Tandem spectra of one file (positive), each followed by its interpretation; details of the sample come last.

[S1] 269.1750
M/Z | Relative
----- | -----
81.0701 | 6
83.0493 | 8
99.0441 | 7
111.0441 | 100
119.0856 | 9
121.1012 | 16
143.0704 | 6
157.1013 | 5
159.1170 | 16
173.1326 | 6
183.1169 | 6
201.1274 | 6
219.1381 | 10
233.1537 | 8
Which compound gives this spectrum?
Ion C15H25O4+, likely [M+H]+ of C15H24O4; structure open. Estimated probability 0.75. Retention 8.7 min.
Peak formulas, by exact mass: 233.1537: C15H21O2+ (loss of 2 H2O); 219.1381: C14H19O2+ (loss of CH6O2); 201.1274: C14H17O+ (loss of CH8O3); 183.1169: C14H15+ (loss of CH10O4); 173.1326: C13H17+ (loss of C2H8O4); 159.1170: C12H15+; 157.1013: C12H13+; 143.0704: C7H11O3+; 121.1012: C9H13+; 119.0856: C9H11+; 111.0441: C6H7O2+; 99.0441: C5H7O2+; 83.0493: C5H7O+; 81.0701: C6H9+

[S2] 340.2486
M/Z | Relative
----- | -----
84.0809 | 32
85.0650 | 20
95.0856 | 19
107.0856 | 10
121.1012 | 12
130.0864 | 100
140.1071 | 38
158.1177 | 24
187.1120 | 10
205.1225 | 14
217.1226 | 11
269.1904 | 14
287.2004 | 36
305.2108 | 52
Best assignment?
Composition C19H34NO4+; not identified further. Estimated probability 0.98. Retention 8.8 min.
Peak formulas, by exact mass: 305.2108: C19H29O3+ (loss of H2O + NH3); 287.2004: C19H27O2+ (loss of 2 H2O + NH3); 269.1904: C19H25O+ (loss of H9NO3); 187.1120: C13H15O+; 158.1177: C8H16NO2+; 121.1012: C9H13+; 107.0856: C8H11+; 95.0856: C7H11+; 85.0650: C5H9O+

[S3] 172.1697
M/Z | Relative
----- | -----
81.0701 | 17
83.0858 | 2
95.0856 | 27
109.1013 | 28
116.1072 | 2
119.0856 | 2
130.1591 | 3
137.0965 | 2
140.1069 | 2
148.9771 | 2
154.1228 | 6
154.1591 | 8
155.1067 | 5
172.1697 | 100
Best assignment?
Composition C10H22NO+; not identified further. Estimated probability 1.00. Retention 8.8 min.
Peak formulas, by exact mass: 172.1697: C10H22NO+ precursor; 154.1591: C10H20N+ (loss of H2O); 130.1591: C8H20N+ (loss of C2H2O); 116.1072: C6H14NO+ (loss of C4H8); 109.1013: C8H13+ (loss of C2H9NO); 95.0856: C7H11+ (loss of C3H11NO); 83.0858: C6H11+ (loss of C4H11NO); 81.0701: C6H9+ (loss of C4H13NO)

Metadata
Source given for the study: environmental samples
Instrument: Q Exactive
Study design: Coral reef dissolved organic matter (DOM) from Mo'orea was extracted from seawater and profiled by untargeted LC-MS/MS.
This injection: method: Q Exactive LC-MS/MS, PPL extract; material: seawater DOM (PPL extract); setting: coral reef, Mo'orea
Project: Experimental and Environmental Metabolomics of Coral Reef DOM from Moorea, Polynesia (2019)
